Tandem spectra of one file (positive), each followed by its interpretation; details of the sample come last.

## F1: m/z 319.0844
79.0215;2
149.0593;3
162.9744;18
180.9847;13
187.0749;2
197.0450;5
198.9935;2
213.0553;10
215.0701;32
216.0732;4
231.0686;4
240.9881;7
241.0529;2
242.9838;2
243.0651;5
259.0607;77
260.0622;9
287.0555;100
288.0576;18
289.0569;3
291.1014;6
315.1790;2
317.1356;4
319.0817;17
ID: C16H15O7+; most likely C16H14O7 as [M+H]+. No structure assigned. Retention time: 7.8 min.
Ranked candidates for C16H14O7 [M+H]+: COC(=O)C1c2c(oc3cc(CO)cc(O)c3c2=O)C=CC1O, p=0.09; Mycochromone, C=Cc1oc2cccc(O)c2c(=O)c1C(C(=O)OC)C(=O)OC, p=0.03; none of these, p=0.88

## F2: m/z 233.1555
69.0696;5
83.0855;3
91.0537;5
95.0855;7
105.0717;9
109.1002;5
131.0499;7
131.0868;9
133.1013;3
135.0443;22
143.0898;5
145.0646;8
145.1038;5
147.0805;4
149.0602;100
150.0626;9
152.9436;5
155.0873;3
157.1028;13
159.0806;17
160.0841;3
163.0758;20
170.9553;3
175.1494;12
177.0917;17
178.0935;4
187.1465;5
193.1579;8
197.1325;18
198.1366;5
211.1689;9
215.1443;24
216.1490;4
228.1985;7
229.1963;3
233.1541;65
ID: The ion is C15H21O2+. Retention time: 7.8 min.

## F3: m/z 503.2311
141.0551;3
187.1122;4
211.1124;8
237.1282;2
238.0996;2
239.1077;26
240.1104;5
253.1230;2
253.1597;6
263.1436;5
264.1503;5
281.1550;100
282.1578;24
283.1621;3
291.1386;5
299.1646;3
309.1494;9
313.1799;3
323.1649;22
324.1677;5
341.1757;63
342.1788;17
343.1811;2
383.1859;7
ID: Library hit: COC(=O)C1(C)C(OC(C)=O)CC(OC(C)=O)C2(C)c3c(O)cc(C(C)C)cc3C(O)C(OC(C)=O)C12; C27H36O10; [M+H-H2O]+. Retention time: 7.9 min.

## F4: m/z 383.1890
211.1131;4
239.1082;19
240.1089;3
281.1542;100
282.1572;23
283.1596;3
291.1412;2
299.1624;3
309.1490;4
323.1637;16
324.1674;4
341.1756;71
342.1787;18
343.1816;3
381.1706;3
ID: The ion is C23H27O5+. Likely class: Prenol lipids. Retention time: 8.0 min.
Ranked candidates for C23H30O7 [M+H-2H2O]+: COC(=O)C1(C)CCC(=O)C2(C)c3c(O)cc(C(C)C)cc3C(O)C(OC(C)=O)C12, p=0.27; none of these, p=0.73

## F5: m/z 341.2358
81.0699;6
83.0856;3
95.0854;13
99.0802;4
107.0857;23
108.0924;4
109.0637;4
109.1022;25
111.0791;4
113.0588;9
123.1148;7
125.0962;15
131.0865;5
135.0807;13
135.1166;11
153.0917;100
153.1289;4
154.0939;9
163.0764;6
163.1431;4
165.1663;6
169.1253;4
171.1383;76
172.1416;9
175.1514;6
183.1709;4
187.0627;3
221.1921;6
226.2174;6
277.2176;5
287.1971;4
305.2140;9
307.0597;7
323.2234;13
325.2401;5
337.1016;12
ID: The ion is C19H33O5+. Retention time: 8.2 min.

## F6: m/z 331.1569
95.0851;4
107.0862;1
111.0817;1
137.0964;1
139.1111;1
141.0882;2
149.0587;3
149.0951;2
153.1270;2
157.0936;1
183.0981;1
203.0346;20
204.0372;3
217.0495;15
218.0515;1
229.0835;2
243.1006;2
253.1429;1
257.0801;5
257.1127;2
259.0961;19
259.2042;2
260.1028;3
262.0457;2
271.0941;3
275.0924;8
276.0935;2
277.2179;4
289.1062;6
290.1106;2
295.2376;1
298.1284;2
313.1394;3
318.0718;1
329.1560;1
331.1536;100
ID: C19H23O5+; most likely C19H22O5 as [M+H]+. No structure assigned. Retention time: 8.2 min.

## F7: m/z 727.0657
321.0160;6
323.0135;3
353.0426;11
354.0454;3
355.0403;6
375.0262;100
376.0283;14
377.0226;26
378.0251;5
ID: C32H26Cl2NaO14+; most likely C16H13ClO7 as [2M+Na]+. No structure assigned. Another ion of the same compound would help confirm this. Retention time: 8.2 min.

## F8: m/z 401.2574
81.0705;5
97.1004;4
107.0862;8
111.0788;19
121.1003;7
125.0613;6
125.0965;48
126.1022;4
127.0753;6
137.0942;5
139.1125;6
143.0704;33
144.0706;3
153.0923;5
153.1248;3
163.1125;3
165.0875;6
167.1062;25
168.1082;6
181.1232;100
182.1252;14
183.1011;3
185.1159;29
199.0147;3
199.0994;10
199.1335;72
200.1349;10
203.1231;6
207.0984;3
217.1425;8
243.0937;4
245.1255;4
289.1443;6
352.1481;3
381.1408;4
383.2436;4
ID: C21H37O7+; most likely C21H36O7 as [M+H]+. No structure assigned. Retention time: 8.4 min.
Ranked candidates for C21H36O7 [M+H]+: Bonactin, CCC(O)CC1CCC(C(C)C(=O)OC(C)CC2CCC(C(C)C(=O)O)O2)O1, p=0.45; Feigrisolide C, CCC(O)CC1CCC(O)C(C)C(=O)OC(C)CC2CCC(O2)C(C)C(=O)O1, p=0.16; homononactyl nonactate, CCC(CC1CCC(C(C)C(=O)O)O1)OC(=O)C(C)C1CCC(CC(C)O)O1, p=0.11; none of these, p=0.28

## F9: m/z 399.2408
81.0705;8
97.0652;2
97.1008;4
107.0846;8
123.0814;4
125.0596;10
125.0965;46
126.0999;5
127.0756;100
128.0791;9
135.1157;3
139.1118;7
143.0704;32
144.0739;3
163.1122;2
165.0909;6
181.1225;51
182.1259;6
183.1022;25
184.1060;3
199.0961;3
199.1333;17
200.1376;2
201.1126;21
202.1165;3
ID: Neutral formula C21H34O7 ([M+H]+); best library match 2-[5-[2-[2-[5-(2-oxopropyl)oxolan-2-yl]propanoyloxy]butyl]oxolan-2-yl]propanoic acid, SMILES CCC(CC1CCC(C(C)C(=O)O)O1)OC(=O)C(C)C1CCC(CC(C)=O)O1. Retention time: 8.4 min.

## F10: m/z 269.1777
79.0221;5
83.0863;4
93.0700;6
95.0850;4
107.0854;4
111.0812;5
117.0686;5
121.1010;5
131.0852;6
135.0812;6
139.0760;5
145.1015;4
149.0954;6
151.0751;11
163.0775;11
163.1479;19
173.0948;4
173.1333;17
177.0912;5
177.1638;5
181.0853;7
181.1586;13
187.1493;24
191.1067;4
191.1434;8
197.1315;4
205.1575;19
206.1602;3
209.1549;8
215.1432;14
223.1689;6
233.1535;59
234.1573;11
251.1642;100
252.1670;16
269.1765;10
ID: C15H25O4+; most likely C15H24O4 as [M+H]+. No structure assigned. Retention time: 8.4 min.

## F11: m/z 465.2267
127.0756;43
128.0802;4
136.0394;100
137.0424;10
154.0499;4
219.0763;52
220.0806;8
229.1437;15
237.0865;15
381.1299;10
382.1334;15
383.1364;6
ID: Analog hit: 2-ethyl-4-[(z)-2-[(3-formamido-2-hydroxybenzoyl)amino]but-2-enoyl]oxy-3-(2-methylbutanoyloxy)pentanoic acid | CC=C(NC(=O)c1cccc(NC=O)c1O)C(=O)OC(C)C(OC(=O)C(C)CC)C(CC)C(=O)O | [M+H]+ | delta -27.9949 | -CO. So [M+H]+ of C23H32N2O8. The formula is firmer than the structure. Retention time: 8.6 min.

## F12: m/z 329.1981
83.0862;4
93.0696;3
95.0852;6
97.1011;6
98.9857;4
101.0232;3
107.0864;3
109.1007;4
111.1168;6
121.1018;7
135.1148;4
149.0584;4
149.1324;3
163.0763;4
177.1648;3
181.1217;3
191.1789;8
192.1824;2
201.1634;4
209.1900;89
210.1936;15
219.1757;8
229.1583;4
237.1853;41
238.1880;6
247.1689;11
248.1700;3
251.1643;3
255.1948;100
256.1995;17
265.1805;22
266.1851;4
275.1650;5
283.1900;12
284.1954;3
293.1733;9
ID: C17H28O6, [M+H]+: 2-[(1S)-1-carboxyundecyl]-5-oxotetrahydrofuran-2-carboxylic acid or an isomer (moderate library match). CCCCCCCCCCC(C(=O)O)C1(C(=O)O)CCC(=O)O1 The spectrum does not place double bonds or branches. Retention time: 8.7 min.

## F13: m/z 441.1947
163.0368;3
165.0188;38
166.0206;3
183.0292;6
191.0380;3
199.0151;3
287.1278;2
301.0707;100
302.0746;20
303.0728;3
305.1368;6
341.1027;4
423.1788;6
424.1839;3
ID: The ion is C25H29O7+. Retention time: 8.7 min.

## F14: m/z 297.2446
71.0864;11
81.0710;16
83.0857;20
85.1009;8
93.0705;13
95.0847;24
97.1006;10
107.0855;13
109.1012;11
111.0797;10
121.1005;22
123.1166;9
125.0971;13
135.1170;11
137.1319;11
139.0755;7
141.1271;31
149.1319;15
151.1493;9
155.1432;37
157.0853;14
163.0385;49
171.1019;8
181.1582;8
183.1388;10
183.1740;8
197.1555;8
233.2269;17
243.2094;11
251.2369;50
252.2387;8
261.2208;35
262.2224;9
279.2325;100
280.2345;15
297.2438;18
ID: The ion is C18H33O3+. Retention time: 8.8 min.

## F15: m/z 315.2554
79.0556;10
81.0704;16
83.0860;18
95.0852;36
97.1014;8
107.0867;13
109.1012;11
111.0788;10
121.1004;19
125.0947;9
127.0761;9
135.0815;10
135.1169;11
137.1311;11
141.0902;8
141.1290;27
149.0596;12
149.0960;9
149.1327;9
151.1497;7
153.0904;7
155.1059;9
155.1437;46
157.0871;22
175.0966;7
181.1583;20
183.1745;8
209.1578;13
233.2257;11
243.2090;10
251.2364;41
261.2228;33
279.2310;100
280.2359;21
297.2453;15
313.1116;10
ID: C18H35O4+; most likely C18H34O4 as [M+H]+. No structure assigned. Retention time: 8.8 min.

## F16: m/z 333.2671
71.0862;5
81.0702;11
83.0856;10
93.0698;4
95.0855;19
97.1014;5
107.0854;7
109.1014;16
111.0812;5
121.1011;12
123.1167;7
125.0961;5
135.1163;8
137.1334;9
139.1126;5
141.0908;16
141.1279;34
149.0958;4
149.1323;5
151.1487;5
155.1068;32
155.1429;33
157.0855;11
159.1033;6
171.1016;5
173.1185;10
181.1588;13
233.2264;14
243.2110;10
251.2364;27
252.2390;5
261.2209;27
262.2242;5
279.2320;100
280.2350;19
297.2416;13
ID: The ion is C18H37O5+. Another ion of the same compound would help confirm this. Retention time: 8.8 min.

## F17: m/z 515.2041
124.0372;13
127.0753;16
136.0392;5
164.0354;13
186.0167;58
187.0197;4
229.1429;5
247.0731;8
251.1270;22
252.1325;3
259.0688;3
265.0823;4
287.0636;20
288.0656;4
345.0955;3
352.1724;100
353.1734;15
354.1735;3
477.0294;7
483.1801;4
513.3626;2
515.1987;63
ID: C24H32N2O9, [M+Na]+: 2-ethyl-4-[(Z)-2-[(3-formamido-2-hydroxybenzoyl)amino]but-2-enoyl]oxy-3-(2-methylbutanoyloxy)pentanoic acid or an isomer (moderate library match). CCC(=NC(=O)c1cccc(NC=O)c1O)C(=O)OC(C)C(OC(=O)C(C)CC)C(CC)C(=O)O. Retention time: 8.8 min.

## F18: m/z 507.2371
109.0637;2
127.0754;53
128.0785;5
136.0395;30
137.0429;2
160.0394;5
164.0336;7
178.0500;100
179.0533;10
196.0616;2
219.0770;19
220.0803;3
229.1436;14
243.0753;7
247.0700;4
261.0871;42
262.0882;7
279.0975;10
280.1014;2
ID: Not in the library, but it fragments like 2-ethyl-4-[(z)-2-[(3-formamido-2-hydroxybenzoyl)amino]but-2-enoyl]oxy-3-(2-methylbutanoyloxy)pentanoic acid (CC=C(NC(=O)c1cccc(NC=O)c1O)C(=O)OC(C)C(OC(=O)C(C)CC)C(CC)C(=O)O) offset by +14.0157 = +CH2. That gives C25H34N2O9 ([M+H]+). Likely change: one more CH2 (methylated form or homolog). The link is tentative. Retention time: 9.0 min.

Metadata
Instrument: Maxis II HD Bruker q-TOF
Preparation in this study: Natural product library plate 15 injected at 5 or 10 uL; Bruker Maxis II HD q-TOF, data-dependent MS/MS with varied filtering windows.
Run details: material: NIH natural products library plate 15; method: filtering window 10 Da
Data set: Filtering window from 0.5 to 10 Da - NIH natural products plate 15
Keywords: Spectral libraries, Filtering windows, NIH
